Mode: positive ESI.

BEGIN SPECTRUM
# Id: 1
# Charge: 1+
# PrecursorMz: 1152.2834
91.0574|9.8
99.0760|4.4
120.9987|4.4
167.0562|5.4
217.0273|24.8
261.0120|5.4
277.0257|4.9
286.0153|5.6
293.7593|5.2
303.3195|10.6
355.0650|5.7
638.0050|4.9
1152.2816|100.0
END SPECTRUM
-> No annotation. It comes off at 894 s.

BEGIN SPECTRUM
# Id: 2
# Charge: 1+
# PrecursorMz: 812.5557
57.0706|41.4 (C4H9+)
67.0547|8.2 (C5H7+)
69.0707|9.8 (C5H9+)
71.0862|42.1 (C5H11+)
81.0704|16.5 (C6H9+)
83.0860|17.1 (C6H11+)
85.1014|25.1 (C6H13+)
95.0860|28.5 (C7H11+)
97.1016|8.5 (C7H13+)
109.0284|6.5 (C6H5O2+)
109.1013|14.4 (C8H13+)
111.1172|5.0 (C8H15+)
123.1169|6.7 (C9H15+)
137.1329|7.1 (C10H17+)
191.0014|11.3 (C6H7O5S+)
218.7460|15.6
239.2373|23.6 (C16H31O+)
257.2473|6.6 (C16H33O2+)
313.2346|6.7
313.2735|100.0
465.2511|5.2
551.5034|32.5 (C35H67O4+)
END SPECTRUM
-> sulfoquinovosyldiacylglycerol; SQDG 16:0_16:0; C41H78O12S; [M+NH4]+. The spectrum gives chain length, not branching or attachment site. It comes off at 893 s.

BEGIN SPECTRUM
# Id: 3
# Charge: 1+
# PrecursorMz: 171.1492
55.0549|8.0 (C4H7+ (C5H12N2O lost))
72.0450|86.3 (C3H6NO+ (C6H13N lost))
83.0860|24.4 (C6H11+ (C3H8N2O lost))
88.9123|1.1
89.0714|100.0 (C3H9N2O+ (C6H10 lost))
171.1492|82.4 (C9H19N2O+ precursor)
END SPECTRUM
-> Ion C9H19N2O+, likely [M+H]+ of C9H18N2O; structure open. It comes off at 895 s.
Possible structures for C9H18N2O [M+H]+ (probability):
3-Cyclohexyl-1,1-dimethylurea, CN(C)C(=O)NC1CCCCC1: 28%
not listed: 72%

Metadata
Source: Trichormus variabilis ATCC 29413
MS platform: Q Exactive HF
Study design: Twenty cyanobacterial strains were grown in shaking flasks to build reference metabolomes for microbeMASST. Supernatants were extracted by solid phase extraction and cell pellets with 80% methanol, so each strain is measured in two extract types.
Material: culture supernatant
Extract: solid phase extraction
Setting: shaking flask culture
Title: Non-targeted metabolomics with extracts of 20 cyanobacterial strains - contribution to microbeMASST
